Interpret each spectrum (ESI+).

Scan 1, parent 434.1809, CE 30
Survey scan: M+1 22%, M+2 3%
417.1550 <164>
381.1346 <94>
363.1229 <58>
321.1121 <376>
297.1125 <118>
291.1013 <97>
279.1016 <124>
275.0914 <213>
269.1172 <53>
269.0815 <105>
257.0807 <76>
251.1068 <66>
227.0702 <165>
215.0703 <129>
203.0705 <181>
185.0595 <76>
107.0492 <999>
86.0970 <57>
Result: Ion formula C22H28NO8+; adduct and structure open. Eluted at 675 s.
Peaks:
417.1550: C22H25O8+
381.1346: C22H21O6+
363.1229: C22H19O5+
321.1121: C20H17O4+
297.1125: C18H17O4+
291.1013: C19H15O3+
275.0914: C15H15O5+
269.1172: C17H17O3+
269.0815: C16H13O4+
257.0807: C15H13O4+
251.1068: C17H15O2+
227.0702: C14H11O3+
215.0703: C13H11O3+
203.0705: C12H11O3+
185.0595: C12H9O2+
107.0492: C7H7O+

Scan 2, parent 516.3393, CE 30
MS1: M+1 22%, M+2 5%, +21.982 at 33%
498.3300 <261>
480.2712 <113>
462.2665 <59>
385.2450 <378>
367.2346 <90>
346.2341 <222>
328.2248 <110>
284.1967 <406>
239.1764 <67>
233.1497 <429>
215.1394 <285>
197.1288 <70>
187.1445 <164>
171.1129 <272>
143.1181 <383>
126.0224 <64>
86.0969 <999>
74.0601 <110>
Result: Likely formula C24H45N5O7 ([M+H]+, ion C24H46N5O7+). Likely class: Carboxylic acids and derivatives. Eluted at 676 s.
Peaks:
498.3300: C24H44N5O6+
385.2450: C18H33N4O5+
367.2346: C18H31N4O4+
346.2341: C16H32N3O5+
284.1967: C14H26N3O3+
239.1764: C13H23N2O2+
233.1497: C10H21N2O4+
215.1394: C10H19N2O3+
197.1288: C10H17N2O2+
187.1445: C9H19N2O2+
171.1129: C8H15N2O2+
143.1181: C7H15N2O+
86.0969: C5H12N+
74.0601: C3H8NO+

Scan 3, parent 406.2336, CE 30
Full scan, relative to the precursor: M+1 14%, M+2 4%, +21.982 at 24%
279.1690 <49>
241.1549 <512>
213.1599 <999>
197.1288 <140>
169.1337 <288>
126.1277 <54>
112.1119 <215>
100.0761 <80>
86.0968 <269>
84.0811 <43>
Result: Likely formula C21H31N3O5 ([M+H]+, ion C21H32N3O5+). Eluted at 677 s.
Peaks:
241.1549: C12H21N2O3+
213.1599: C11H21N2O2+
197.1288: C10H17N2O2+
169.1337: C9H17N2O+
126.1277: C8H16N+
112.1119: C7H14N+
100.0761: C5H10NO+
86.0968: C5H12N+
84.0811: C5H10N+

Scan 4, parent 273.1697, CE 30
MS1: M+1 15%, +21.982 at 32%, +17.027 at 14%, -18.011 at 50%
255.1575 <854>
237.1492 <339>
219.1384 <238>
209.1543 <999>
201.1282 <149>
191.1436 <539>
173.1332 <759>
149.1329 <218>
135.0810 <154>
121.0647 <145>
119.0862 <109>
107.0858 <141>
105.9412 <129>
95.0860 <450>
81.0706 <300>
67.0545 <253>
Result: Likely formula C14H24O5 ([M+H]+, ion C14H25O5+). Eluted at 677 s.
Peaks:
237.1492: C14H21O3+
219.1384: C14H19O2+
209.1543: C13H21O2+
201.1282: C14H17O+
191.1436: C13H19O+
173.1332: C13H17+
149.1329: C11H17+
135.0810: C9H11O+
121.0647: C8H9O+
119.0862: C9H11+
107.0858: C8H11+
95.0860: C7H11+
81.0706: C6H9+
67.0545: C5H7+

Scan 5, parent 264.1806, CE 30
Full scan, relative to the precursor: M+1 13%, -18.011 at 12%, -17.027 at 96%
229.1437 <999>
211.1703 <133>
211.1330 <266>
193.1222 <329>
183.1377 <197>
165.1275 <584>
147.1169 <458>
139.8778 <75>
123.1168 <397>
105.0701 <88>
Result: Likely formula C12H22O5 ([M+NH4]+, ion C12H26NO5+). Eluted at 678 s.
Peaks:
229.1437: C12H21O4+
211.1330: C12H19O3+
193.1222: C12H17O2+
183.1377: C11H19O2+
165.1275: C11H17O+
147.1169: C11H15+
123.1168: C9H15+
105.0701: C8H9+

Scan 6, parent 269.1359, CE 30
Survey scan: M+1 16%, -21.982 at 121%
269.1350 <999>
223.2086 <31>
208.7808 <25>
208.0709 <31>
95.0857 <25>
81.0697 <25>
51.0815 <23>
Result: Likely formula C12H22O5 ([M+Na]+, ion C12H22NaO5+). Another ion of the same compound would help confirm this. Eluted at 678 s.
Peaks:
269.1350: precursor
95.0857: C7H11+
81.0697: C6H9+

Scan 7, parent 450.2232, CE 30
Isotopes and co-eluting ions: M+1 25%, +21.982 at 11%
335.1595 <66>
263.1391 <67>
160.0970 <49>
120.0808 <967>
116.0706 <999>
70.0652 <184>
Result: Likely formula C22H31N3O7 ([M+H]+, ion C22H32N3O7+). Eluted at 681 s.
Peaks:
335.1595: C17H23N2O5+
263.1391: C14H19N2O3+
160.0970: C7H14NO3+
120.0808: C8H10N+
116.0706: C5H10NO2+
70.0652: C4H8N+

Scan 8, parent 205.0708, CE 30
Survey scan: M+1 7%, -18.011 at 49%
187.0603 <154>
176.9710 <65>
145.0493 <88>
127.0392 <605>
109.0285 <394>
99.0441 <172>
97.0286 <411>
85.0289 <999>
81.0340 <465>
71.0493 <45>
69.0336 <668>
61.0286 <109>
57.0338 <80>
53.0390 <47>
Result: Ion formula C8H13O6+; adduct and structure open. Eluted at 682 s.
Peaks:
187.0603: C8H11O5+
145.0493: C6H9O4+
127.0392: C6H7O3+
109.0285: C6H5O2+
99.0441: C5H7O2+
97.0286: C5H5O2+
85.0289: C4H5O2+
81.0340: C5H5O+
71.0493: C4H7O+
69.0336: C4H5O+
61.0286: C2H5O2+
57.0338: C3H5O+
53.0390: C4H5+

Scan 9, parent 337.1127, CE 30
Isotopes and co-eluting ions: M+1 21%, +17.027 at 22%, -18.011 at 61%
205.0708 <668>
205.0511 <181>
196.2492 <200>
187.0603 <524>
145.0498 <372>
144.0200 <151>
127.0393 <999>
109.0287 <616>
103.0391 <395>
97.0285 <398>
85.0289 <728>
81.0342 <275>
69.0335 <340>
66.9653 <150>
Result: Ion formula probably C13H21O10+. Eluted at 682 s.
Peaks:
205.0708: C8H13O6+
187.0603: C8H11O5+
145.0498: C6H9O4+
127.0393: C6H7O3+
109.0287: C6H5O2+
103.0391: C4H7O3+
97.0285: C5H5O2+
85.0289: C4H5O2+
81.0342: C5H5O+
69.0335: C4H5O+

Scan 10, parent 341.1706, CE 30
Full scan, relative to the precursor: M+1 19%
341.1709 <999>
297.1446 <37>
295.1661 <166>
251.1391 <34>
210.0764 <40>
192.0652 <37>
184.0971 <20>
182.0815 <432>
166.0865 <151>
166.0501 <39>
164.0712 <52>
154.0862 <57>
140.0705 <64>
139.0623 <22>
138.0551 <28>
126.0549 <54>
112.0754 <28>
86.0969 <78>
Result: Ion formula C16H25N2O6+; adduct and structure open. Eluted at 683 s.
Peaks:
341.1709: precursor
297.1446: C14H21N2O5+
295.1661: C15H23N2O4+
251.1391: C13H19N2O3+
210.0764: C10H12NO4+
192.0652: C10H10NO3+
184.0971: C9H14NO3+
182.0815: C9H12NO3+
166.0865: C9H12NO2+
166.0501: C8H8NO3+
164.0712: C9H10NO2+
154.0862: C8H12NO2+
140.0705: C7H10NO2+
138.0551: C7H8NO2+
126.0549: C6H8NO2+
112.0754: C6H10NO+
86.0969: C5H12N+

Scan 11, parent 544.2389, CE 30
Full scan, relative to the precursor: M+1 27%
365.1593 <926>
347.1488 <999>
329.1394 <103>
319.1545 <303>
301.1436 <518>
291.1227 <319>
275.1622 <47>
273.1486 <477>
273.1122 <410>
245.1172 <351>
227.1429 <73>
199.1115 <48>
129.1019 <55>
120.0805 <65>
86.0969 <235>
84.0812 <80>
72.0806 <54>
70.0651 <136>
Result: Ion formula C25H38NO12+; adduct and structure open. Eluted at 683 s.
Peaks:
365.1593: C19H25O7+
347.1488: C19H23O6+
319.1545: C18H23O5+
301.1436: C18H21O4+
291.1227: C16H19O5+
273.1486: C17H21O3+
273.1122: C16H17O4+
245.1172: C15H17O3+
227.1429: C16H19O+
199.1115: C14H15O+

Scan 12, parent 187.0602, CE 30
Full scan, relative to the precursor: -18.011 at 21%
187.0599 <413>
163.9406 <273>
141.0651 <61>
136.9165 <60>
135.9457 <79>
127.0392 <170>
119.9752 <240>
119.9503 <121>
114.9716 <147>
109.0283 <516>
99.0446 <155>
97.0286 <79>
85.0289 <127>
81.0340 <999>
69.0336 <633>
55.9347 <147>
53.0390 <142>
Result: Ion formula C8H11O5+; adduct and structure open. Eluted at 683 s.
Chance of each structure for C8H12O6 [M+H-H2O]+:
CC(=O)OC1C(O)C2COC(O2)C1O: 24%
CC(=O)OC1C2OCC(O2)C(O)C1O: 23%
none of these: 53%
Peaks:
187.0599: precursor
127.0392: C6H7O3+
109.0283: C6H5O2+
99.0446: C5H7O2+
97.0286: C5H5O2+
85.0289: C4H5O2+
81.0340: C5H5O+
69.0336: C4H5O+
53.0390: C4H5+

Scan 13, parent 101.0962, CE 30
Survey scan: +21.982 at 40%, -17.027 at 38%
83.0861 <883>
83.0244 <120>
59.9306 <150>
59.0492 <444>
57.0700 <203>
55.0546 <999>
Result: Likely formula C6H12O ([M+H]+, ion C6H13O+). Eluted at 684 s.
Peaks:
83.0861: C6H11+
59.0492: C3H7O+
57.0700: C4H9+
55.0546: C4H7+

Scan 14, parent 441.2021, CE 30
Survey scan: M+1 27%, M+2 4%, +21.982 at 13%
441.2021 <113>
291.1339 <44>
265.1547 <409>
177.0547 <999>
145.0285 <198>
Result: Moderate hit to Diferuloyl putrescine, c1(OC)cc(C=CC(=O)NCCCCNC(=O)C=Cc2ccc(O)c(OC)c2)ccc1O; C24H28N2O6 as [M+H]+. The formula is firmer than the structure. Eluted at 685 s.
Peaks:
441.2021: precursor
291.1339: C15H19N2O4+
265.1547: C14H21N2O3+
177.0547: C10H9O3+
145.0285: C9H5O2+

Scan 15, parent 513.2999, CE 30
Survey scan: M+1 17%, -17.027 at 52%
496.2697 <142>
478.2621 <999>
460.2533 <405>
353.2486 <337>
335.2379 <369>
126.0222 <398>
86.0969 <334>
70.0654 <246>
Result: Likely formula C26H41NO6S ([M+NH4]+, ion C26H45N2O6S+). Likely class: Steroids and steroid derivatives. Eluted at 685 s.
Peaks:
478.2621: C26H40NO5S+
460.2533: C26H38NO4S+
353.2486: C24H33O2+
335.2379: C24H31O+
126.0222: C2H8NO3S+
86.0969: C5H12N+
70.0654: C4H8N+

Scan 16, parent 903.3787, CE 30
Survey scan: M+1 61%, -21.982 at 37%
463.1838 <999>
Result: Ion formula C48H56N4NaO12+; adduct and structure open. Another ion of the same compound would help confirm this. Eluted at 686 s.

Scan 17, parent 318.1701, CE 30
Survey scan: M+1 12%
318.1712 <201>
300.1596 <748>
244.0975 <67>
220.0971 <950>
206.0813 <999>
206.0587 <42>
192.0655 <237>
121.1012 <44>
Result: Ion formula C18H24NO4+; adduct and structure open. Eluted at 686 s.
Peaks:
318.1712: precursor
300.1596: C18H22NO3+
244.0975: C14H14NO3+
220.0971: C12H14NO3+
206.0813: C11H12NO3+
192.0655: C10H10NO3+
121.1012: C9H13+

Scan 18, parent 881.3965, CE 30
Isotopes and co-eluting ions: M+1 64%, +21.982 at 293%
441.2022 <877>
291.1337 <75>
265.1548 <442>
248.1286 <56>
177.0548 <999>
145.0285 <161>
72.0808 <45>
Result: Ion formula C48H57N4O12+; adduct and structure open. Likely class: Cinnamic acids and derivatives. Eluted at 686 s.
Peaks:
441.2022: C24H29N2O6+
291.1337: C15H19N2O4+
265.1548: C14H21N2O3+
248.1286: C14H18NO3+
177.0548: C10H9O3+
145.0285: C9H5O2+
72.0808: C4H10N+

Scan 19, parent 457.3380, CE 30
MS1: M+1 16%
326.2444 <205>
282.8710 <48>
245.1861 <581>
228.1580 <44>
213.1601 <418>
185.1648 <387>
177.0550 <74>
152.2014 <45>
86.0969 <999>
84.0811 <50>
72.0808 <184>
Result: Likely formula C23H44N4O5 ([M+H]+, ion C23H45N4O5+). Eluted at 687 s.
Peaks:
326.2444: C17H32N3O3+
245.1861: C12H25N2O3+
213.1601: C11H21N2O2+
185.1648: C10H21N2O+
177.0550: C10H9O3+
86.0969: C5H12N+
84.0811: C5H10N+
72.0808: C4H10N+

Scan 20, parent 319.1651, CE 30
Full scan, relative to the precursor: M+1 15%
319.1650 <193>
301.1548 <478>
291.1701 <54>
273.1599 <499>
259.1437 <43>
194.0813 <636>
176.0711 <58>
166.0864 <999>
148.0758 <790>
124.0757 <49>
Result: Likely formula C17H22N2O4 ([M+H]+, ion C17H23N2O4+). Eluted at 690 s.
Peaks:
319.1650: precursor
301.1548: C17H21N2O3+
291.1701: C16H23N2O3+
273.1599: C16H21N2O2+
259.1437: C15H19N2O2+
194.0813: C10H12NO3+
176.0711: C10H10NO2+
166.0864: C9H12NO2+
148.0758: C9H10NO+
124.0757: C7H10NO+

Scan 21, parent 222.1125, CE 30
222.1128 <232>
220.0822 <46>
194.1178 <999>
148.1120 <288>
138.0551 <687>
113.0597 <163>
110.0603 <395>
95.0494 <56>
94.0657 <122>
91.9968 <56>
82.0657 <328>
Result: Likely formula C12H15NO3 ([M+H]+, ion C12H16NO3+). Eluted at 691 s.
Chance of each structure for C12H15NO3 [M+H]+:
CCC(C)C1C(=O)OCc2ccc(C=O)n21: 42%
Cc1ccc(C=O)n1C1C(=O)OC(C)C1C (in silico): 3%
none of these: 55%
Peaks:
222.1128: precursor
194.1178: C11H16NO2+
148.1120: C10H14N+
138.0551: C7H8NO2+
113.0597: C6H9O2+
110.0603: C6H8NO+
95.0494: C6H7O+
94.0657: C6H8N+
82.0657: C5H8N+

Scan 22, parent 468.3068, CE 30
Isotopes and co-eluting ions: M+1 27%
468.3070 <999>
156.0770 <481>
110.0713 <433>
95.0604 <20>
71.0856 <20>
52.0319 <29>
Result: Ion formula C24H42N3O6+; adduct and structure open. Likely class: Carboxylic acids and derivatives. Eluted at 692 s.
Peaks:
468.3070: precursor
156.0770: C6H10N3O2+
110.0713: C5H8N3+
95.0604: C5H7N2+
71.0856: C5H11+

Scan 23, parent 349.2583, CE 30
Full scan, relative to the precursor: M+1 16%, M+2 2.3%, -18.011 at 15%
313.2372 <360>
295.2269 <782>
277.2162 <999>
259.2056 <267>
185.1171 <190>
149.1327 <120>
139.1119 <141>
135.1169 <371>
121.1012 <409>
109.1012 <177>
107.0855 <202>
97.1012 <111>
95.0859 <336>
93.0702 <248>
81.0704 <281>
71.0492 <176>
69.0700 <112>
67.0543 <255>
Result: Likely formula C18H36O6 ([M+H]+, ion C18H37O6+). Eluted at 693 s.
Peaks:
313.2372: C18H33O4+
295.2269: C18H31O3+
277.2162: C18H29O2+
259.2056: C18H27O+
185.1171: C10H17O3+
149.1327: C11H17+
139.1119: C9H15O+
135.1169: C10H15+
121.1012: C9H13+
109.1012: C8H13+
107.0855: C8H11+
97.1012: C7H13+
95.0859: C7H11+
93.0702: C7H9+
81.0704: C6H9+
71.0492: C4H7O+
69.0700: C5H9+
67.0543: C5H7+

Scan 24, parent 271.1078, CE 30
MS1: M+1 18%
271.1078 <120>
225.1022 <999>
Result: Likely formula C15H14N2O3 ([M+H]+, ion C15H15N2O3+). Eluted at 698 s.
Chance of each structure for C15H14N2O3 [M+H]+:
2-(but-2-ynoylamino)-3-(1H-indol-3-yl)propanoic acid, CC#CC(=O)NC(Cc1c[nH]c2ccccc12)C(=O)O: 17%
none of these: 83%
Peaks:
271.1078: precursor
225.1022: C14H13N2O+

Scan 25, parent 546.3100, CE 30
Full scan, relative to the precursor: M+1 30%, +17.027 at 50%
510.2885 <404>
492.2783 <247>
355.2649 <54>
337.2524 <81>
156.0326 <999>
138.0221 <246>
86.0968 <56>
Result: Likely formula C27H47NO8S ([M+H]+, ion C27H48NO8S+). Eluted at 699 s.
Chance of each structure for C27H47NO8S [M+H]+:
CC(CCC(=O)NC(CO)CS(=O)(=O)O)C1CCC2C3C(O)C(O)C4CC(O)CCC4(C)C3CCC12C (in silico): 19%
CC(CCC(=O)NC(CO)CS(=O)(=O)O)C1CCC2C3C(O)CC4CC(O)CCC4(C)C3CC(O)C12C: 7%
none of these: 74%
Peaks:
510.2885: C27H44NO6S+
492.2783: C27H42NO5S+
337.2524: C24H33O+
156.0326: C3H10NO4S+
138.0221: C3H8NO3S+
86.0968: C5H12N+

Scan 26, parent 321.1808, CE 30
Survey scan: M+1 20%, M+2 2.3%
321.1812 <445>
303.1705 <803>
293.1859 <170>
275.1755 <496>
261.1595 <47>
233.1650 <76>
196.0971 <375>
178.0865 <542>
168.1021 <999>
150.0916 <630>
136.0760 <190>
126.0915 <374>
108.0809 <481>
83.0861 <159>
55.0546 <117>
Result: Likely formula C17H24N2O4 ([M+H]+, ion C17H25N2O4+). Eluted at 702 s.
Peaks:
321.1812: precursor
303.1705: C17H23N2O3+
293.1859: C16H25N2O3+
275.1755: C16H23N2O2+
261.1595: C15H21N2O2+
233.1650: C14H21N2O+
196.0971: C10H14NO3+
178.0865: C10H12NO2+
168.1021: C9H14NO2+
150.0916: C9H12NO+
136.0760: C8H10NO+
126.0915: C7H12NO+
108.0809: C7H10N+
83.0861: C6H11+
55.0546: C4H7+

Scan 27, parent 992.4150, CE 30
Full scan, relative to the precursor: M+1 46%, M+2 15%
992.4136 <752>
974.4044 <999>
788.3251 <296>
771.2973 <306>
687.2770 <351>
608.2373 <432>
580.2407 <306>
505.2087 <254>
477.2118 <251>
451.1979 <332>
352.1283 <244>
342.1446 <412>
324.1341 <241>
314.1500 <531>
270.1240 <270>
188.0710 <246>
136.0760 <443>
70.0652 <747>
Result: C50H57N9O13, [M+H]+: Legumenin or an isomer (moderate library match). c1c2c3ccccc3n1C1NC(=O)C(Cc3ccc(O)cc3)NC(=O)C3CCCN3C(=O)C3CC(Oc4ccc(cc4)CC(NC(=O)C(C(C)C)NC1=O)C(=O)NC(C(C)O)C(=O)NC(C(=O)O)C2)C(=O)N3. Eluted at 703 s.
Peaks:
992.4136: precursor
974.4044: C50H56N9O12+
788.3251: C39H46N7O11+
477.2118: C25H33O9+
342.1446: C18H20N3O4+
314.1500: C17H20N3O3+
270.1240: C15H16N3O2+
188.0710: C11H10NO2+
136.0760: C8H10NO+
70.0652: C4H8N+

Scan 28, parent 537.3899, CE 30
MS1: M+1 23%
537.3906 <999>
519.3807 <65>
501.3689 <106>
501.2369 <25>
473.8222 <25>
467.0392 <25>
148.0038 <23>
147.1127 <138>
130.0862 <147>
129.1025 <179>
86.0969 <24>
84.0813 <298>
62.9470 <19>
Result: Likely formula C30H52N2O6 ([M+H]+, ion C30H53N2O6+). Eluted at 704 s.
Chance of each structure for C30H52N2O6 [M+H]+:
Lys-bMCA, CC(CCC(=O)NC(CCCCN)C(=O)O)C1CCC2C3C(O)C(O)C4CC(O)CCC4(C)C3CCC12C (in silico): 7%
Lys-CA, CC(CCC(=O)NC(CCCCN)C(=O)O)C1CCC2C3C(O)CC4CC(O)CCC4(C)C3CC(O)C12C: 5%
none of these: 88%
Peaks:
537.3906: precursor
519.3807: C30H51N2O5+
501.3689: C30H49N2O4+
147.1127: C6H15N2O2+
130.0862: C6H12NO2+
129.1025: C6H13N2O+
86.0969: C5H12N+
84.0813: C5H10N+

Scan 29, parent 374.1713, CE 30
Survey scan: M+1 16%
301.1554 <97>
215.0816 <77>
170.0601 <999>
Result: Likely formula C19H23N3O5 ([M+H]+, ion C19H24N3O5+). Eluted at 705 s.
Peaks:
301.1554: C17H21N2O3+
215.0816: C12H11N2O2+
170.0601: C11H8NO+

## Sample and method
Acquired on: Thermo Q Exactive Orbitrap
Study design: Mouse intestinal contents were profiled by untargeted metabolomics to see how enterotoxigenic Bacteroides fragilis and its toxin BFT change the gut metabolome.
Run type: pooled QC
Sample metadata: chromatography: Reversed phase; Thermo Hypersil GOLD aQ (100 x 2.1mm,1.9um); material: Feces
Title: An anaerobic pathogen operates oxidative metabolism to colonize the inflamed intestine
